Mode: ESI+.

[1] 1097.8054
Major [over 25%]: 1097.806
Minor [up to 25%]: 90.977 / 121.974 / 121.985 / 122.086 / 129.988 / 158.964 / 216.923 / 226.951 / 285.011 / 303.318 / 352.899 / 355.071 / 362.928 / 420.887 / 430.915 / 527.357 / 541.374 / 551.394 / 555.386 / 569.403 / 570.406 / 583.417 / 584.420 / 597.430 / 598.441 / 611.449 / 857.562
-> Unknown. Eluted at 13.5 min.

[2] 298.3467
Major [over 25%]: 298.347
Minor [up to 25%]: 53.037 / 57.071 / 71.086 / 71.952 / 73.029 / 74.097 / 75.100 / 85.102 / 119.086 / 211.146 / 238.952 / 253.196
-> Composition C20H44N+; not identified further. Likely class: Organonitrogen compounds. Eluted at 13.5 min.

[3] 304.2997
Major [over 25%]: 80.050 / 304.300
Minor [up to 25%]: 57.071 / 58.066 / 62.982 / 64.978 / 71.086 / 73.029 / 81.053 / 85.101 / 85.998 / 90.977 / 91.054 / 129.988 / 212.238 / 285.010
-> [M]+ of C21H38N: Cetylpyridinium, CCCCCCCCCCCCCCCC[n+]1ccccc1, or an isomer much like it. Likely class: Pyridines and derivatives. Eluted at 13.6 min.
Chance of each structure for C21H38N [M]+: Cetylpyridinium, CCCCCCCCCCCCCCCC[n+]1ccccc1: 0.93 | not listed: 0.07

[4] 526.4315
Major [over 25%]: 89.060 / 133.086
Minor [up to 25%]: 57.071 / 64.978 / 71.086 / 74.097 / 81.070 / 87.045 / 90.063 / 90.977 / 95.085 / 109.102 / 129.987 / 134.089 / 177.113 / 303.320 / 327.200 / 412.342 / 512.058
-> Ion C27H60NO8+, likely [M+NH4]+ of C27H56O8; structure open. Eluted at 13.5 min.
Chance of each structure for C27H56O8 [M+NH4]+: CCCCCCCCCCCCCOCCOCCOCCOCCOCCOCCOCCO: 0.19 | CCCCCCCCCCCC(C)OCCOCCOCCOCCOCCOCCOCCO (in silico): 0.10 | not listed: 0.71

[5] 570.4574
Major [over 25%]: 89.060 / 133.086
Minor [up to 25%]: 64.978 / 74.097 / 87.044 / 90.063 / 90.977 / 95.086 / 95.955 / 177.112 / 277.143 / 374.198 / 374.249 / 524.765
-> Ion C29H64NO9+, likely [M+NH4]+ of C29H60O9; structure open. Eluted at 13.6 min.
Chance of each structure for C29H60O9 [M+NH4]+: CCCCCCCCCCCC(C)OCCOCCOCCOCCOCCOCCOCCOCCO: 0.26 | CCCCCCCCCCCCCOCCOCCOCCOCCOCCOCCOCCOCCO: 0.14 | CCCCCCCCCCC(CC)OCCOCCOCCOCCOCCOCCOCCOCCO (in silico): 0.04 | CCCCCCC(CCCCCC)OCCOCCOCCOCCOCCOCCOCCOCCO (in silico): 0.03 | not listed: 0.53

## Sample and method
Source given for the study: environmental samples
Acquired on: Q Exactive HF
Preparation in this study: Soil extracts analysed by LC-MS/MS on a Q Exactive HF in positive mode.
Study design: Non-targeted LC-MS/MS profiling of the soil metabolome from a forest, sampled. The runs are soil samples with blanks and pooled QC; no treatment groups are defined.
Method: positive mode LC-MS/MS, Q Exactive HF
Material: forest soil
Setting: forest
Project: Tuebingen Forest Soil Meta-Metabolome
